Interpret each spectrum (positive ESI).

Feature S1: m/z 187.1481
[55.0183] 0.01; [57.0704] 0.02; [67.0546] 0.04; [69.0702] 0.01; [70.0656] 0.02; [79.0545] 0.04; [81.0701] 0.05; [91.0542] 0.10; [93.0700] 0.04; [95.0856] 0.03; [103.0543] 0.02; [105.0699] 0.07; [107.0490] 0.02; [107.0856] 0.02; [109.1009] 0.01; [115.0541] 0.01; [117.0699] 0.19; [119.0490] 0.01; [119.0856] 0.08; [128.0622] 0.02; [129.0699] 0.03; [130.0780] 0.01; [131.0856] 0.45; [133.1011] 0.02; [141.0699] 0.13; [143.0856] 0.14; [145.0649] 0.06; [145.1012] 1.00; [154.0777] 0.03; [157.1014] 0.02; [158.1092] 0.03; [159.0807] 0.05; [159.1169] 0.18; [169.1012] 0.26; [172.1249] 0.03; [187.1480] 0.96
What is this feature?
Composition C14H19+; not identified further. Confidence 0.99. Observed at 4.9 min.
Fragment ions: 187.1480 precursor | 159.1169 C12H15+ loss of C2H4 | 145.1012 C11H13+ loss of C3H6 | 143.0856 C11H11+ loss of C3H8 | 131.0856 C10H11+ loss of C4H8 | 119.0856 C9H11+ loss of C5H8 | 117.0699 C9H9+ loss of C5H10 | 105.0699 C8H9+ loss of C6H10 | 93.0700 C7H9+ loss of C7H10 | 91.0542 C7H7+ loss of C7H12 | 81.0701 C6H9+ | 67.0546 C5H7+

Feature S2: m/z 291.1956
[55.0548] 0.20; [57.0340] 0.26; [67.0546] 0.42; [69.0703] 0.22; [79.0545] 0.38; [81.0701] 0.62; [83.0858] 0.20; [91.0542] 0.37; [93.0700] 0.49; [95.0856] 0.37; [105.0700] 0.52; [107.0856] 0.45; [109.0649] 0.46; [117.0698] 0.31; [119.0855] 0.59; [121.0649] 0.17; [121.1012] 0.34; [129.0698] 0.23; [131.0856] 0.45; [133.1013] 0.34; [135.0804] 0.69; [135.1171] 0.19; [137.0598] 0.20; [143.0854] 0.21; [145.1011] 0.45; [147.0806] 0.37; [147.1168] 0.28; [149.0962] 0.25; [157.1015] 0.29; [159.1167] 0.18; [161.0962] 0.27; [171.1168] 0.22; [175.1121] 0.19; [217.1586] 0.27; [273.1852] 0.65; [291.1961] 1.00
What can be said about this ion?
Composition C18H27O3+; not identified further. Confidence 1.00. Observed at 4.9 min.
Fragment ions: 291.1961 precursor | 273.1852 C18H25O2+ loss of H2O | 217.1586 C15H21O+ loss of C3H6O2 | 175.1121 C12H15O+ | 171.1168 C13H15+ | 161.0962 C11H13O+ | 159.1167 C12H15+ | 157.1015 C12H13+ | 149.0962 C10H13O+ | 147.1168 C11H15+ | 147.0806 C10H11O+ | 145.1011 C11H13+ | 143.0854 C11H11+ | 137.0598 C8H9O2+ | 135.1171 C10H15+ | 135.0804 C9H11O+ | 133.1013 C10H13+ | 131.0856 C10H11+ | 129.0698 C10H9+ | 121.1012 C9H13+ | 121.0649 C8H9O+ | 119.0855 C9H11+ | 117.0698 C9H9+ | 109.0649 C7H9O+ | 107.0856 C8H11+ | 105.0700 C8H9+ | 95.0856 C7H11+ | 93.0700 C7H9+ | 91.0542 C7H7+ | 83.0858 C6H11+ | 81.0701 C6H9+ | 79.0545 C6H7+ | 69.0703 C5H9+ | 67.0546 C5H7+ | 57.0340 C3H5O+ | 55.0548 C4H7+

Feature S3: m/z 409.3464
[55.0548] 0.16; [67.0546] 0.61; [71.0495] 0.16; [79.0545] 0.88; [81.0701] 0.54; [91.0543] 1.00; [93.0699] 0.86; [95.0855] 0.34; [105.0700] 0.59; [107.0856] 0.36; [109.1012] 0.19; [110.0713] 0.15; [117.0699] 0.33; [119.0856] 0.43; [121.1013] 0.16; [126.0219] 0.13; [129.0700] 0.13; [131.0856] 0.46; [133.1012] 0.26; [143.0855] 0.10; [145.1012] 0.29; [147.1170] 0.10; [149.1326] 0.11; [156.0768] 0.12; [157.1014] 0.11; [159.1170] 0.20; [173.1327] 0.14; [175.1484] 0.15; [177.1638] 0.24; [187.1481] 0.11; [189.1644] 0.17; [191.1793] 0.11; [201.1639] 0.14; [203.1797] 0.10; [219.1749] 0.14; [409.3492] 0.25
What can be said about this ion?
Composition C29H45O+; not identified further. Confidence 0.99. Observed at 4.9 min.
Fragment ions: 409.3492 precursor | 219.1749 C15H23O+ | 203.1797 C15H23+ | 201.1639 C15H21+ | 191.1793 C14H23+ | 189.1644 C14H21+ | 187.1481 C14H19+ | 177.1638 C13H21+ | 175.1484 C13H19+ | 173.1327 C13H17+ | 159.1170 C12H15+ | 157.1014 C12H13+ | 149.1326 C11H17+ | 147.1170 C11H15+ | 145.1012 C11H13+ | 143.0855 C11H11+ | 133.1012 C10H13+ | 131.0856 C10H11+ | 129.0700 C10H9+ | 121.1013 C9H13+ | 119.0856 C9H11+ | 117.0699 C9H9+ | 109.1012 C8H13+ | 107.0856 C8H11+ | 105.0700 C8H9+ | 95.0855 C7H11+ | 93.0699 C7H9+ | 91.0543 C7H7+ | 81.0701 C6H9+ | 79.0545 C6H7+ | 71.0495 C4H7O+ | 67.0546 C5H7+ | 55.0548 C4H7+

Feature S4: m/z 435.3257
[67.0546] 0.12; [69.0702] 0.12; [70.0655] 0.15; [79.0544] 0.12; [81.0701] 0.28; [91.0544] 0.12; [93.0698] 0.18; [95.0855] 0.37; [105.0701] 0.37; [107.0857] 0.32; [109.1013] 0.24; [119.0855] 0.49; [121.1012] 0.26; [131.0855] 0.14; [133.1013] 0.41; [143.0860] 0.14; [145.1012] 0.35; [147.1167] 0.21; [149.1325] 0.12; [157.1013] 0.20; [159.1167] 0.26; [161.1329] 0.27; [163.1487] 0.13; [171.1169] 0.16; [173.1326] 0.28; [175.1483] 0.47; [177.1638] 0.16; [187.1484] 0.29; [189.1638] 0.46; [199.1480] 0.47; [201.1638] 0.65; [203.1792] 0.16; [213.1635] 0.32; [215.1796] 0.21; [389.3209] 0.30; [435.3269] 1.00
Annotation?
The ion is best explained as C30H43O2+. Observed at 4.9 min.
Fragment ions: 435.3269 precursor | 389.3209 C29H41+ loss of CH2O2 | 215.1796 C16H23+ | 213.1635 C16H21+ | 203.1792 C15H23+ | 201.1638 C15H21+ | 199.1480 C15H19+ | 189.1638 C14H21+ | 187.1484 C14H19+ | 177.1638 C13H21+ | 175.1483 C13H19+ | 173.1326 C13H17+ | 171.1169 C13H15+ | 163.1487 C12H19+ | 161.1329 C12H17+ | 159.1167 C12H15+ | 157.1013 C12H13+ | 149.1325 C11H17+ | 147.1167 C11H15+ | 145.1012 C11H13+ | 143.0860 C11H11+ | 133.1013 C10H13+ | 131.0855 C10H11+ | 121.1012 C9H13+ | 119.0855 C9H11+ | 109.1013 C8H13+ | 107.0857 C8H11+ | 105.0701 C8H9+ | 95.0855 C7H11+ | 93.0698 C7H9+ | 91.0544 C7H7+ | 81.0701 C6H9+ | 79.0544 C6H7+ | 69.0702 C5H9+ | 67.0546 C5H7+

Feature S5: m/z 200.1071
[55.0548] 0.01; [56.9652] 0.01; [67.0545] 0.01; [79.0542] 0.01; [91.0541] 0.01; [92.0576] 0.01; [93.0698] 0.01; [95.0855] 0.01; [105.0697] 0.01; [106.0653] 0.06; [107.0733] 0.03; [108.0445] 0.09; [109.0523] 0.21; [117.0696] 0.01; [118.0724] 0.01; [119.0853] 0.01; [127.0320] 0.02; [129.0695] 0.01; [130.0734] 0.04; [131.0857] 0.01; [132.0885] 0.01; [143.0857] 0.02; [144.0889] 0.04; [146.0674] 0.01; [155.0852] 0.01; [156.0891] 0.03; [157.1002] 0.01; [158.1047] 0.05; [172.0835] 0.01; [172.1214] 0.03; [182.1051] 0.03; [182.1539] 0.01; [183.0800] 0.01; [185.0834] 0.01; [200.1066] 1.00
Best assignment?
C13H14NO+; most likely C13H13NO as [M+H]+. No structure assigned. Class: Benzene and substituted derivatives. Confidence 0.99. Observed at 4.9 min.
Fragment ions: 200.1066 precursor | 157.1002 C12H13+ loss of HNCO | 155.0852 C12H11+ loss of CH3NO | 143.0857 C11H11+ loss of C2H3NO | 129.0695 C10H9+ loss of C3H5NO | 117.0696 C9H9+ loss of C4H5NO | 109.0523 C6H7NO+• | 108.0445 C6H6NO+ loss of C7H8 | 107.0733 C7H9N+• | 106.0653 C7H8N+ loss of C6H6O | 105.0697 C8H9+ loss of C5H5NO | 91.0541 C7H7+

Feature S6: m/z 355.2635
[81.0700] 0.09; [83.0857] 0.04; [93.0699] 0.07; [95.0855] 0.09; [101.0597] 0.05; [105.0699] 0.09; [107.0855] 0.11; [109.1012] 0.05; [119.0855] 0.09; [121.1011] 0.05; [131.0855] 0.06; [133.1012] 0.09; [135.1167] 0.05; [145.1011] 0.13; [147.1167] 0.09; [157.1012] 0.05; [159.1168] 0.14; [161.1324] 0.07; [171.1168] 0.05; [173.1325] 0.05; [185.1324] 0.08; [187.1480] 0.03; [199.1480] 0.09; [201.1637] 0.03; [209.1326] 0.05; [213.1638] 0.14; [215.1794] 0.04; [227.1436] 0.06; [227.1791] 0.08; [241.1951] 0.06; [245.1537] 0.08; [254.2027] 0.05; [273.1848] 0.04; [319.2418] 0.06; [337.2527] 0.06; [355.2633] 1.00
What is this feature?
Composition C24H35O2+; not identified further. Confidence 1.00. Observed at 4.9 min.
Fragment ions: 355.2633 precursor | 337.2527 C24H33O+ loss of H2O | 319.2418 C24H31+ loss of 2 H2O | 273.1848 C18H25O2+ loss of C6H10 | 254.2027 C19H26+• | 245.1537 C16H21O2+ | 241.1951 C18H25+ | 227.1791 C17H23+ | 227.1436 C16H19O+ | 215.1794 C16H23+ | 213.1638 C16H21+ | 209.1326 C16H17+ | 201.1637 C15H21+ | 199.1480 C15H19+ | 187.1480 C14H19+ | 185.1324 C14H17+ | 173.1325 C13H17+ | 171.1168 C13H15+ | 161.1324 C12H17+ | 159.1168 C12H15+ | 157.1012 C12H13+ | 147.1167 C11H15+ | 145.1011 C11H13+ | 135.1167 C10H15+ | 133.1012 C10H13+ | 131.0855 C10H11+ | 121.1011 C9H13+ | 119.0855 C9H11+ | 109.1012 C8H13+ | 107.0855 C8H11+ | 105.0699 C8H9+ | 101.0597 C5H9O2+ | 95.0855 C7H11+ | 93.0699 C7H9+ | 83.0857 C6H11+ | 81.0700 C6H9+

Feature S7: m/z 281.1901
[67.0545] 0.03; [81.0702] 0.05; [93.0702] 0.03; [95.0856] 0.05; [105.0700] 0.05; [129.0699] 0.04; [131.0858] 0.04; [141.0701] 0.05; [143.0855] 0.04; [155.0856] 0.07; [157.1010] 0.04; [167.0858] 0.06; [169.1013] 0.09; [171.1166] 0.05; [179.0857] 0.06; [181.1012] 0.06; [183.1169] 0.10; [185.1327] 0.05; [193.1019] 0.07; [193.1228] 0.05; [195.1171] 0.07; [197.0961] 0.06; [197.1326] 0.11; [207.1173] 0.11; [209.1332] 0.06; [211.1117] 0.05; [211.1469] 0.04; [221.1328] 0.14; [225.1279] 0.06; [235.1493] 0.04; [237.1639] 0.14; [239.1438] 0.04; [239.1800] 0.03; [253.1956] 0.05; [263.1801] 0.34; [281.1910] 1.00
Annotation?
Composition C20H25O+; not identified further. Confidence 0.99. Observed at 4.9 min.
Fragment ions: 281.1910 precursor | 263.1801 C20H23+ loss of H2O | 253.1956 C19H25+ loss of CO | 239.1800 C18H23+ loss of C2H2O | 239.1438 C17H19O+ loss of C3H6 | 237.1639 C18H21+ loss of C2H4O | 225.1279 C16H17O+ loss of C4H8 | 221.1328 C17H17+ loss of C3H8O | 211.1117 C15H15O+ loss of C5H10 | 209.1332 C16H17+ loss of C4H8O | 207.1173 C16H15+ loss of C4H10O | 197.1326 C15H17+ loss of C5H8O | 197.0961 C14H13O+ loss of C6H12 | 195.1171 C15H15+ loss of C5H10O | 193.1019 C15H13+ loss of C5H12O | 185.1327 C14H17+ loss of C6H8O | 183.1169 C14H15+ loss of C6H10O | 181.1012 C14H13+ | 179.0857 C14H11+ | 171.1166 C13H15+ | 169.1013 C13H13+ | 167.0858 C13H11+ | 157.1010 C12H13+ | 155.0856 C12H11+ | 143.0855 C11H11+ | 141.0701 C11H9+ | 131.0858 C10H11+ | 129.0699 C10H9+ | 105.0700 C8H9+ | 95.0856 C7H11+ | 93.0702 C7H9+ | 81.0702 C6H9+ | 67.0545 C5H7+

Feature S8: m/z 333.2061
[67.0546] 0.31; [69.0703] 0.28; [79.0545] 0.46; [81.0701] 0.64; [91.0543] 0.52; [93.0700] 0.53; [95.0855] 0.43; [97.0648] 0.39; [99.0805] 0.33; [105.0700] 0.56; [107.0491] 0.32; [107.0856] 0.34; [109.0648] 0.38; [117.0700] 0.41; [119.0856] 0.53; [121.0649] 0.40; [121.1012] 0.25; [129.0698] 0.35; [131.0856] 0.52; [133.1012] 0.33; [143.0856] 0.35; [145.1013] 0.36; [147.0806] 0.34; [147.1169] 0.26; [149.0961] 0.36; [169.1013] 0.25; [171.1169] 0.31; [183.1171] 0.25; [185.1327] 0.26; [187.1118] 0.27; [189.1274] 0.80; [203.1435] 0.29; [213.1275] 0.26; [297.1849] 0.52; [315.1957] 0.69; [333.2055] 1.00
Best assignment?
Composition C20H29O4+; not identified further. Confidence 1.00. Observed at 4.9 min.
Fragment ions: 333.2055 precursor | 315.1957 C20H27O3+ loss of H2O | 297.1849 C20H25O2+ loss of 2 H2O | 213.1275 C15H17O+ | 203.1435 C14H19O+ | 189.1274 C13H17O+ | 187.1118 C13H15O+ | 185.1327 C14H17+ | 183.1171 C14H15+ | 171.1169 C13H15+ | 169.1013 C13H13+ | 149.0961 C10H13O+ | 147.1169 C11H15+ | 147.0806 C10H11O+ | 145.1013 C11H13+ | 143.0856 C11H11+ | 133.1012 C10H13+ | 131.0856 C10H11+ | 129.0698 C10H9+ | 121.1012 C9H13+ | 121.0649 C8H9O+ | 119.0856 C9H11+ | 117.0700 C9H9+ | 109.0648 C7H9O+ | 107.0856 C8H11+ | 107.0491 C7H7O+ | 105.0700 C8H9+ | 99.0805 C6H11O+ | 97.0648 C6H9O+ | 95.0855 C7H11+ | 93.0700 C7H9+ | 91.0543 C7H7+ | 81.0701 C6H9+ | 79.0545 C6H7+ | 69.0703 C5H9+ | 67.0546 C5H7+

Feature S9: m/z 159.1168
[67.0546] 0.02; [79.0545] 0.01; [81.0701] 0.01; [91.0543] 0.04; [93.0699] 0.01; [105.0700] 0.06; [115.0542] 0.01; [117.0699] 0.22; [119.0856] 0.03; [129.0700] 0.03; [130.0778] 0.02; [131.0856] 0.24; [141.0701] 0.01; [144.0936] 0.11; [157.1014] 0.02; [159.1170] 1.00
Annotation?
Composition C12H15+; not identified further. Confidence 1.00. Observed at 5.0 min.
Fragment ions: 159.1170 precursor | 144.0936 C11H12+• | 131.0856 C10H11+ loss of C2H4 | 129.0700 C10H9+ loss of C2H6 | 119.0856 C9H11+ loss of C3H4 | 117.0699 C9H9+ loss of C3H6 | 115.0542 C9H7+ loss of C3H8 | 105.0700 C8H9+ loss of C4H6 | 91.0543 C7H7+ loss of C5H8 | 81.0701 C6H9+ loss of C6H6 | 67.0546 C5H7+ loss of C7H8

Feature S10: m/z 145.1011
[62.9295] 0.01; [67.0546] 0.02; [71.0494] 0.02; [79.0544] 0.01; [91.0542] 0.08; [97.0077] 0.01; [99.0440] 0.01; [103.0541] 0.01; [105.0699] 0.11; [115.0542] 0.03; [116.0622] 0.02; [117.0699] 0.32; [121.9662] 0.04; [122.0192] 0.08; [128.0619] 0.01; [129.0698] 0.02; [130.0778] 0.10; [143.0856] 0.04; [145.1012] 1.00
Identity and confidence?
Composition C11H13+; not identified further. Confidence 1.00. Observed at 5.0 min.
Fragment ions: 145.1012 precursor | 130.0778 C10H10+• | 129.0698 C10H9+ loss of CH4 | 117.0699 C9H9+ loss of C2H4 | 115.0542 C9H7+ loss of C2H6 | 105.0699 C8H9+ loss of C3H4 | 91.0542 C7H7+ loss of C4H6 | 67.0546 C5H7+ loss of C6H6

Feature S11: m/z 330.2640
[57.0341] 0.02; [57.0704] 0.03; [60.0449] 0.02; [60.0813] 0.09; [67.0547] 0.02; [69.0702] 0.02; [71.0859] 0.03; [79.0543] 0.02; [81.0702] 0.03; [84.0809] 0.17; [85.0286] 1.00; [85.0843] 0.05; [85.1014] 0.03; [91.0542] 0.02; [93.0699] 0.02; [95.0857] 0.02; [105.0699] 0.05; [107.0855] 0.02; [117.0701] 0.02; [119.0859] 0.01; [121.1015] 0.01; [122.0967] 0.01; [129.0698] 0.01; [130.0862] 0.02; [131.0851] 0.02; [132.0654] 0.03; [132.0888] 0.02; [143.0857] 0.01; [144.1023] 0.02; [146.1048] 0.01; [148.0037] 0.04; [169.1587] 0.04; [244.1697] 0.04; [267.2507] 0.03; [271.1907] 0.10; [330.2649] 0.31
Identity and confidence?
[M+H]+ of CAR 11:0, C18H35NO4 (rule-based lipid annotation). Observed at 5.0 min.
Fragment ions: 330.2649 precursor | 271.1907 C15H27O4+ loss of C3H9N | 105.0699 C8H9+ | 85.0286 C4H5O2+ | 84.0809 C5H10N+ | 60.0813 C3H10N+

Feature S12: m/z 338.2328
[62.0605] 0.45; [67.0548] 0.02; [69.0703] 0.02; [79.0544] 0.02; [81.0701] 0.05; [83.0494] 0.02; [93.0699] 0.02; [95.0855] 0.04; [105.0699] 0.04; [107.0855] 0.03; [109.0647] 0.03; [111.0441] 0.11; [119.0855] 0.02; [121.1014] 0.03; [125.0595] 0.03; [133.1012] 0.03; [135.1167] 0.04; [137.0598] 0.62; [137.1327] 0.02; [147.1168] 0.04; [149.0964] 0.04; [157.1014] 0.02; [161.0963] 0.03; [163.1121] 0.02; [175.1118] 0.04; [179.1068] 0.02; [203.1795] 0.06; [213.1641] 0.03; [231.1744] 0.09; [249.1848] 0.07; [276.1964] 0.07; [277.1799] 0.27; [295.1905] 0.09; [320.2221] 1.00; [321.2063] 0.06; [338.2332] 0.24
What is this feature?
C19H32NO4+; most likely C19H31NO4 as [M+H]+. No structure assigned. Confidence 0.77. Observed at 5.0 min.
Fragment ions: 338.2332 precursor | 321.2063 C19H29O4+ loss of NH3 | 320.2221 C19H30NO3+ loss of H2O | 295.1905 C17H27O4+ loss of C2H5N | 277.1799 C17H25O3+ loss of C2H7NO | 276.1964 C17H26NO2+ loss of C2H6O2 | 249.1848 C16H25O2+ loss of C3H7NO2 | 231.1744 C16H23O+ | 203.1795 C15H23+ | 147.1168 C11H15+ | 137.0598 C8H9O2+ | 111.0441 C6H7O2+ | 105.0699 C8H9+ | 81.0701 C6H9+ | 62.0605 C2H8NO+

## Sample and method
Source given for the study: environmental samples
Acquired on: Q Exactive
Run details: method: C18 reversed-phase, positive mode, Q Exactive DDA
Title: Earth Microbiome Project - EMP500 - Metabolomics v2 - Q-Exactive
